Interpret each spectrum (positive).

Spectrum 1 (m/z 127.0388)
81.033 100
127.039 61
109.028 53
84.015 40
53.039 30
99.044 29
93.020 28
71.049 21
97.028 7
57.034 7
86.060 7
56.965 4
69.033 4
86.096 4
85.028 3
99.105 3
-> Ion formula C6H7O3+; adduct and structure open. May be an in-source fragment. Elutes at 294 s.
Peak formulas, by exact mass: m/z 53.039 C4H5+ loss of C2H2O3 | m/z 57.034 C3H5O+ loss of C3H2O2 | m/z 71.049 C4H7O+ loss of C2O2 | m/z 81.033 C5H5O+ loss of CH2O2 | m/z 97.028 C5H5O2+ loss of CH2O | m/z 99.044 C5H7O2+ loss of CO | m/z 109.028 C6H5O2+ loss of H2O | m/z 127.039 precursor

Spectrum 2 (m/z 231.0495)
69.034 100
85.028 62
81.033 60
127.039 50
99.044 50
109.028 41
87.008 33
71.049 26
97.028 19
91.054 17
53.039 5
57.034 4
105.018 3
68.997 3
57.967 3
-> Ion formula C9H11O7+; adduct and structure open. Elutes at 295 s.
Peak formulas, by exact mass: m/z 53.039 C4H5+ | m/z 57.034 C3H5O+ | m/z 69.034 C4H5O+ | m/z 71.049 C4H7O+ | m/z 81.033 C5H5O+ | m/z 85.028 C4H5O2+ | m/z 87.008 C3H3O3+ | m/z 91.054 C7H7+ | m/z 97.028 C5H5O2+ | m/z 99.044 C5H7O2+ | m/z 109.028 C6H5O2+ | m/z 127.039 C6H7O3+

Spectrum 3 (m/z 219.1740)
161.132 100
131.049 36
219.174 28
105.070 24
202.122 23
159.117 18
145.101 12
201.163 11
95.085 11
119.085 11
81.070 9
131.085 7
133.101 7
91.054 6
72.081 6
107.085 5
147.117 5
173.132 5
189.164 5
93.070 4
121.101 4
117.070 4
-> Ion formula C15H23O+; adduct and structure open. Elutes at 295 s.
Peak formulas, by exact mass: m/z 81.070 C6H9+ | m/z 91.054 C7H7+ | m/z 93.070 C7H9+ | m/z 95.085 C7H11+ | m/z 105.070 C8H9+ | m/z 107.085 C8H11+ | m/z 119.085 C9H11+ | m/z 131.085 C10H11+ loss of C5H12O | m/z 133.101 C10H13+ loss of C5H10O | m/z 145.101 C11H13+ loss of C4H10O | m/z 147.117 C11H15+ loss of C4H8O | m/z 159.117 C12H15+ loss of C3H8O | m/z 161.132 C12H17+ loss of C3H6O | m/z 173.132 C13H17+ loss of C2H6O | m/z 189.164 C14H21+ loss of CH2O | m/z 201.163 C15H21+ loss of H2O | m/z 219.174 precursor

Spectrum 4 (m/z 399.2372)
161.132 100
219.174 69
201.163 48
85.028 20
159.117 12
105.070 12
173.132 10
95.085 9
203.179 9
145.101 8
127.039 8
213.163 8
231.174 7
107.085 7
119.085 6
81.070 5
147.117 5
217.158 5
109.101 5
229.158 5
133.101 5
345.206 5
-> Ion formula C21H35O7+; adduct and structure open. Elutes at 296 s.
Peak formulas, by exact mass: m/z 81.070 C6H9+ | m/z 85.028 C4H5O2+ | m/z 95.085 C7H11+ | m/z 105.070 C8H9+ | m/z 107.085 C8H11+ | m/z 109.101 C8H13+ | m/z 119.085 C9H11+ | m/z 127.039 C6H7O3+ | m/z 133.101 C10H13+ | m/z 145.101 C11H13+ | m/z 147.117 C11H15+ | m/z 159.117 C12H15+ | m/z 161.132 C12H17+ | m/z 173.132 C13H17+ | m/z 201.163 C15H21+ | m/z 203.179 C15H23+ | m/z 213.163 C16H21+ | m/z 217.158 C15H21O+ | m/z 219.174 C15H23O+ | m/z 231.174 C16H23O+ | m/z 345.206 C21H29O4+ loss of 3 H2O

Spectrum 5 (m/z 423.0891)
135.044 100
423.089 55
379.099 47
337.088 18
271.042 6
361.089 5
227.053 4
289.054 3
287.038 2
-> Ion C17H20NaO11+, likely [M+Na]+ of C17H20O11; structure open. Elutes at 299 s.
Chance of each structure for C17H20O11 [M+Na]+: O=C(O)CC(=O)OCC1OC(OCc2ccc3c(c2)OCO3)C(O)C(O)C1O (in silico), p=0.18 | none of these, p=0.82
Peak formulas, by exact mass: m/z 135.044 C8H7O2+ | m/z 227.053 C8H12NaO6+ | m/z 271.042 C9H12NaO8+ | m/z 337.088 C14H18NaO8+ loss of C3H2O3 | m/z 361.089 C16H18NaO8+ loss of CH2O3 | m/z 379.099 C16H20NaO9+ loss of CO2 | m/z 423.089 precursor

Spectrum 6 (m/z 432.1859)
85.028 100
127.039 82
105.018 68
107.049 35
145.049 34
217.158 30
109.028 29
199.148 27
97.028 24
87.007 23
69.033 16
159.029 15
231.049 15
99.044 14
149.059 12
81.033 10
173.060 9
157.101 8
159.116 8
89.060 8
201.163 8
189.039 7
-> Level 3: C19H26O10 | [M+NH4]+ | O1C(COC(=O)CC(=O)O)C(O)C(O)C(O)C1Oc1cc(C)c(O)cc1C(C)C or isomer. Class: Lipids and lipid-like molecules / Prenol lipids. Elutes at 299 s.
Peak formulas, by exact mass: m/z 69.033 C4H5O+ | m/z 81.033 C5H5O+ | m/z 85.028 C4H5O2+ | m/z 87.007 C3H3O3+ | m/z 89.060 C4H9O2+ | m/z 97.028 C5H5O2+ | m/z 99.044 C5H7O2+ | m/z 105.018 C3H5O4+ | m/z 109.028 C6H5O2+ | m/z 127.039 C6H7O3+ | m/z 145.049 C6H9O4+ | m/z 149.059 C9H9O2+ | m/z 159.029 C6H7O5+ | m/z 189.039 C7H9O6+ | m/z 231.049 C9H11O7+

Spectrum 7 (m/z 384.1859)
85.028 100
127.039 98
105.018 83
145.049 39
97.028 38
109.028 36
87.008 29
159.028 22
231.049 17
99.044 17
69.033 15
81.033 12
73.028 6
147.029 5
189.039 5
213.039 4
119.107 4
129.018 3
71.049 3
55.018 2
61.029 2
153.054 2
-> Ion C15H30NO10+, likely [M+NH4]+ of C15H26O10; structure open. Likely class: Organooxygen compounds. Elutes at 303 s.
Chance of each structure for C15H26O10 [M+NH4]+: CCCCOCCOC1OC(COC(=O)CC(=O)O)C(O)C(O)C1O (in silico), p=0.19 | none of these, p=0.81
Peak formulas, by exact mass: m/z 69.033 C4H5O+ | m/z 73.028 C3H5O2+ | m/z 81.033 C5H5O+ | m/z 85.028 C4H5O2+ | m/z 87.008 C3H3O3+ | m/z 97.028 C5H5O2+ | m/z 99.044 C5H7O2+ | m/z 105.018 C3H5O4+ | m/z 109.028 C6H5O2+ | m/z 127.039 C6H7O3+ | m/z 145.049 C6H9O4+ | m/z 147.029 C5H7O5+ | m/z 159.028 C6H7O5+ | m/z 189.039 C7H9O6+

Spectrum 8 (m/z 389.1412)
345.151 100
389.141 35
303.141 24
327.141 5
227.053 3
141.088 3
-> Ion C15H26NaO10+, likely [M+Na]+ of C15H26O10; structure open. Likely class: Fatty Acyls. Elutes at 303 s.
Peak formulas, by exact mass: m/z 303.141 C12H24NaO7+ loss of C3H2O3 | m/z 327.141 C14H24NaO7+ loss of CH2O3 | m/z 345.151 C14H26NaO8+ loss of CO2 | m/z 389.141 precursor

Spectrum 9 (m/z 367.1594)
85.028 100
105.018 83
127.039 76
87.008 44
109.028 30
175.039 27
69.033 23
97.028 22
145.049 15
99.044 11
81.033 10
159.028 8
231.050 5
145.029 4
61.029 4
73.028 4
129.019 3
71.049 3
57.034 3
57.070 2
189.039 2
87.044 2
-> Ion C15H27O10+, likely [M+H]+ of C15H26O10; structure open. Elutes at 304 s.
Chance of each structure for C15H26O10 [M+H]+: CCCCOCCOC1OC(COC(=O)CC(=O)O)C(O)C(O)C1O (in silico), p=0.15 | none of these, p=0.85
Peak formulas, by exact mass: m/z 69.033 C4H5O+ | m/z 81.033 C5H5O+ | m/z 85.028 C4H5O2+ | m/z 87.008 C3H3O3+ | m/z 97.028 C5H5O2+ | m/z 99.044 C5H7O2+ | m/z 105.018 C3H5O4+ | m/z 109.028 C6H5O2+ | m/z 127.039 C6H7O3+ | m/z 145.029 C9H5O2+ | m/z 145.049 C6H9O4+ | m/z 159.028 C6H7O5+ | m/z 175.039 C10H7O3+

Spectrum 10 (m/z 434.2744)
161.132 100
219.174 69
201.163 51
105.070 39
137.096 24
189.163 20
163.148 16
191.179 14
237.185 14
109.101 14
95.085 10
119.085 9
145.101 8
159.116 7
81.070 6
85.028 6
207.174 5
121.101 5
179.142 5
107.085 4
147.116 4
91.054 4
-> Ion C21H40NO8+, likely [M+NH4]+ of C21H36O8; structure open. Likely class: Prenol lipids. Elutes at 304 s.
Peak formulas, by exact mass: m/z 81.070 C6H9+ | m/z 85.028 C4H5O2+ | m/z 95.085 C7H11+ | m/z 105.070 C8H9+ | m/z 107.085 C8H11+ | m/z 109.101 C8H13+ | m/z 119.085 C9H11+ | m/z 121.101 C9H13+ | m/z 137.096 C9H13O+ | m/z 145.101 C11H13+ | m/z 159.116 C12H15+ | m/z 161.132 C12H17+ | m/z 163.148 C12H19+ | m/z 179.142 C12H19O+ | m/z 189.163 C14H21+ | m/z 191.179 C14H23+ | m/z 201.163 C15H21+ | m/z 207.174 C14H23O+ | m/z 219.174 C15H23O+ | m/z 237.185 C15H25O2+

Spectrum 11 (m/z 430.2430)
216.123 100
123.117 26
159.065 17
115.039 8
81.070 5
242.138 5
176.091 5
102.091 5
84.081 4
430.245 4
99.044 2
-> Ion formula C21H36NO8+; adduct and structure open. Likely class: Carboxylic acids and derivatives. Elutes at 305 s.
Peak formulas, by exact mass: m/z 81.070 C6H9+ | m/z 84.081 C5H10N+ | m/z 102.091 C5H12NO+ | m/z 115.039 C5H7O3+ | m/z 123.117 C9H15+ | m/z 159.065 C7H11O4+ | m/z 176.091 C7H14NO4+ | m/z 216.123 C10H18NO4+ | m/z 242.138 C12H20NO4+ | m/z 430.245 precursor

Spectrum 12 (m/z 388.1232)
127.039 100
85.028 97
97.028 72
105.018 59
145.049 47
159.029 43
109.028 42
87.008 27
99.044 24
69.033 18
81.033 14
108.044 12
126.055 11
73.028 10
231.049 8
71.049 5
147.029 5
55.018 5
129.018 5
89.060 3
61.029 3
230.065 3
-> Ion C16H22NO10+, likely [M+NH4]+ of C16H18O10; structure open. Elutes at 306 s.
Chance of each structure for C16H18O10 [M+NH4]+: O=C(O)CC(=O)OCC1OC(OC(=O)c2ccccc2)C(O)C(O)C1O (in silico), p=0.15 | O=Cc1ccccc1OC1OC(COC(=O)CC(=O)O)C(O)C(O)C1O (in silico), p=0.03 | none of these, p=0.82
Peak formulas, by exact mass: m/z 55.018 C3H3O+ | m/z 69.033 C4H5O+ | m/z 71.049 C4H7O+ | m/z 73.028 C3H5O2+ | m/z 81.033 C5H5O+ | m/z 85.028 C4H5O2+ | m/z 87.008 C3H3O3+ | m/z 97.028 C5H5O2+ | m/z 99.044 C5H7O2+ | m/z 105.018 C3H5O4+ | m/z 109.028 C6H5O2+ | m/z 127.039 C6H7O3+ | m/z 129.018 C5H5O4+ | m/z 145.049 C6H9O4+ | m/z 147.029 C5H7O5+ | m/z 159.029 C6H7O5+ | m/z 231.049 C9H11O7+

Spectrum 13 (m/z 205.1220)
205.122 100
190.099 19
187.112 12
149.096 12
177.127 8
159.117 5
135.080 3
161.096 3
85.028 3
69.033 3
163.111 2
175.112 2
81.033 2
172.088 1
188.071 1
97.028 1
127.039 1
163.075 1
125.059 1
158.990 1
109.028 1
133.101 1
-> Ion formula C13H17O2+; adduct and structure open. Elutes at 306 s.
Peak formulas, by exact mass: m/z 69.033 C4H5O+ | m/z 81.033 C5H5O+ | m/z 85.028 C4H5O2+ | m/z 97.028 C5H5O2+ | m/z 135.080 C9H11O+ loss of C4H6O | m/z 149.096 C10H13O+ loss of C3H4O | m/z 159.117 C12H15+ loss of CH2O2 | m/z 161.096 C11H13O+ loss of C2H4O | m/z 163.075 C10H11O2+ loss of C3H6 | m/z 163.111 C11H15O+ loss of C2H2O | m/z 175.112 C12H15O+ loss of CH2O | m/z 177.127 C12H17O+ loss of CO | m/z 187.112 C13H15O+ loss of H2O | m/z 190.099 C12H14O2+• | m/z 205.122 precursor

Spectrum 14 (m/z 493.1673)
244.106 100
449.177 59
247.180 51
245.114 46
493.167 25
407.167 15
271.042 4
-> Ion C22H30NaO11+, likely [M+Na]+ of C22H30O11; structure open. Elutes at 307 s.
Peak formulas, by exact mass: m/z 244.106 C13H17NaO3+• | m/z 245.114 C13H18NaO3+ | m/z 407.167 C19H28NaO8+ loss of C3H2O3 | m/z 449.177 C21H30NaO9+ loss of CO2 | m/z 493.167 precursor

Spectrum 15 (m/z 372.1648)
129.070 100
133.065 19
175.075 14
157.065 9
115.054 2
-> Ion C17H26NO8+, likely [M+NH4]+ of C17H22O8; structure open. Elutes at 307 s.
Chance of each structure for C17H22O8 [M+NH4]+: O=C(O)CC(C=Cc1ccccc1)OC1OC(CO)C(O)C(O)C1O (in silico), p=0.13 | none of these, p=0.87
Peak formulas, by exact mass: m/z 129.070 C10H9+ | m/z 133.065 C9H9O+ | m/z 157.065 C11H9O+ | m/z 175.075 C11H11O2+

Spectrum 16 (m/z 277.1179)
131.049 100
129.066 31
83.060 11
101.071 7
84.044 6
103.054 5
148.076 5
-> Ion C14H17N2O4+, likely [M+H]+ of C14H16N2O4; structure open. Likely class: Carboxylic acids and derivatives. Elutes at 310 s.
Chance of each structure for C14H16N2O4 [M+H]+: NC(=O)CCC(NC(=O)C=Cc1ccccc1)C(=O)O (in silico), p=0.20 | none of these, p=0.80
Peak formulas, by exact mass: m/z 83.060 C4H7N2+ | m/z 84.044 C4H6NO+ | m/z 101.071 C4H9N2O+ | m/z 103.054 C8H7+ | m/z 129.066 C5H9N2O2+ | m/z 131.049 C9H7O+ | m/z 148.076 C9H10NO+

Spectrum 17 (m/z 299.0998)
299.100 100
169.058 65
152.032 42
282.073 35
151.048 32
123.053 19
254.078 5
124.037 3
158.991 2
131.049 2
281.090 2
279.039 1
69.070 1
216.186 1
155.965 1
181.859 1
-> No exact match. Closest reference: a known compound, NC(=O)CCC(NC(Cc1ccc(O)cc1)C(=O)O)C(=O)O ([M+Na]+ 333.1057), shifted by -34.0055 (-H2O2). Ion C14H16N2NaO4+, neutral C14H16N2O4. The link is tentative. Elutes at 310 s.
Peak formulas, by exact mass: m/z 124.037 C4H7NNaO2+ | m/z 151.048 C5H8N2NaO2+ | m/z 152.032 C5H7NNaO3+ | m/z 169.058 C5H10N2NaO3+ | m/z 254.078 C13H13NNaO3+ loss of CH3NO | m/z 281.090 C14H14N2NaO3+ loss of H2O | m/z 282.073 C14H13NNaO4+ loss of NH3 | m/z 299.100 precursor

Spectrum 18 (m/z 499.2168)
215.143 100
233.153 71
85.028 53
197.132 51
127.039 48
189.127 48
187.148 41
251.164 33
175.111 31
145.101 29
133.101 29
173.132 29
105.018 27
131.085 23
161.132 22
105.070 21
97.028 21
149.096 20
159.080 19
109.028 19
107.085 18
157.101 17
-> Ion formula C24H35O11+; adduct and structure open. Elutes at 316 s.
Peak formulas, by exact mass: m/z 85.028 C4H5O2+ | m/z 97.028 C5H5O2+ | m/z 105.018 C3H5O4+ | m/z 105.070 C8H9+ | m/z 107.085 C8H11+ | m/z 109.028 C6H5O2+ | m/z 127.039 C6H7O3+ | m/z 131.085 C10H11+ | m/z 133.101 C10H13+ | m/z 145.101 C11H13+ | m/z 149.096 C10H13O+ | m/z 157.101 C12H13+ | m/z 159.080 C11H11O+ | m/z 161.132 C12H17+ | m/z 173.132 C13H17+ | m/z 175.111 C12H15O+ | m/z 187.148 C14H19+ | m/z 189.127 C13H17O+ | m/z 197.132 C15H17+ | m/z 215.143 C15H19O+ | m/z 233.153 C15H21O2+ | m/z 251.164 C15H23O3+

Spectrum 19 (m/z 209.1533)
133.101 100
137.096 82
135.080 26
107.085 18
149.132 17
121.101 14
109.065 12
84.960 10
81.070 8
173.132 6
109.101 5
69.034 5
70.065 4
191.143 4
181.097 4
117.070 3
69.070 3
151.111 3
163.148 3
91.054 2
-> Ion formula C13H21O2+; adduct and structure open. Elutes at 317 s.
Peak formulas, by exact mass: m/z 69.034 C4H5O+ | m/z 81.070 C6H9+ | m/z 107.085 C8H11+ | m/z 109.065 C7H9O+ | m/z 109.101 C8H13+ | m/z 121.101 C9H13+ loss of C4H8O2 | m/z 133.101 C10H13+ loss of C3H8O2 | m/z 135.080 C9H11O+ loss of C4H10O | m/z 137.096 C9H13O+ loss of C4H8O | m/z 149.132 C11H17+ loss of C2H4O2 | m/z 173.132 C13H17+ loss of 2 H2O

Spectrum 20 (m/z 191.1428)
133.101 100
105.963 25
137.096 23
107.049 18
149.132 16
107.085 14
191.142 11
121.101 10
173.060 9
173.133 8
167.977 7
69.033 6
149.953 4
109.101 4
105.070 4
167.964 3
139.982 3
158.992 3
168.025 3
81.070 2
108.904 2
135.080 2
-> Ion formula C13H19O+; adduct and structure open. Elutes at 317 s.
Peak formulas, by exact mass: m/z 69.033 C4H5O+ | m/z 107.049 C7H7O+ loss of C6H12 | m/z 107.085 C8H11+ loss of C5H8O | m/z 121.101 C9H13+ loss of C4H6O | m/z 133.101 C10H13+ loss of C3H6O | m/z 137.096 C9H13O+ loss of C4H6 | m/z 149.132 C11H17+ loss of C2H2O | m/z 173.133 C13H17+ loss of H2O | m/z 191.142 precursor

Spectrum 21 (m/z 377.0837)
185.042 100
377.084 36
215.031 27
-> Ion C16H18NaO9+, likely [M+Na]+ of C16H18O9; structure open. Elutes at 319 s.
Chance of each structure for C16H18O9 [M+Na]+: Scopolin, COc1cc2ccc(=O)oc2cc1OC1OC(CO)C(O)C(O)C1O, p=0.22 | COc1cc(=O)c2c(OC3OC(CO)C(O)C(O)C3O)cccc2o1, p=0.05 | none of these, p=0.73
Peak formulas, by exact mass: m/z 185.042 C6H10NaO5+ | m/z 215.031 C10H8NaO4+ | m/z 377.084 precursor

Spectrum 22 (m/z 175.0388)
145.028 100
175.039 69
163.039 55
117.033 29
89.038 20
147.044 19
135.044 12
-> Ion formula C10H7O3+; adduct and structure open. Likely class: Cinnamic acids and derivatives. Elutes at 319 s.
Peak formulas, by exact mass: m/z 89.038 C7H5+ loss of C3H2O3 | m/z 117.033 C8H5O+ loss of C2H2O2 | m/z 145.028 C9H5O2+ loss of CH2O | m/z 147.044 C9H7O2+ loss of CO | m/z 175.039 precursor

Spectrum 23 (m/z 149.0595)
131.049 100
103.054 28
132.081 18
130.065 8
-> Ion formula C9H9O2+; adduct and structure open. May be an in-source fragment. Elutes at 319 s.
Peak formulas, by exact mass: m/z 103.054 C8H7+ loss of CH2O2 | m/z 131.049 C9H7O+ loss of H2O

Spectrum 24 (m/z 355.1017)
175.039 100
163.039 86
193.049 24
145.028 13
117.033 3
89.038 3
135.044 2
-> Ion formula C16H19O9+; adduct and structure open. Likely class: Cinnamic acids and derivatives. Elutes at 320 s.
Peak formulas, by exact mass: m/z 145.028 C9H5O2+ | m/z 163.039 C9H7O3+ | m/z 175.039 C10H7O3+ | m/z 193.049 C10H9O4+

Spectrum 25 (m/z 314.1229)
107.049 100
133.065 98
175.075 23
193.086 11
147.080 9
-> Ion formula C14H20NO7+; adduct and structure open. Elutes at 323 s.
Peak formulas, by exact mass: m/z 107.049 C7H7O+ | m/z 133.065 C9H9O+ | m/z 147.080 C10H11O+ | m/z 175.075 C11H11O2+ | m/z 193.086 C11H13O3+

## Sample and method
Organism: Nicotiana benthamiana
MS platform: Q Exactive
Study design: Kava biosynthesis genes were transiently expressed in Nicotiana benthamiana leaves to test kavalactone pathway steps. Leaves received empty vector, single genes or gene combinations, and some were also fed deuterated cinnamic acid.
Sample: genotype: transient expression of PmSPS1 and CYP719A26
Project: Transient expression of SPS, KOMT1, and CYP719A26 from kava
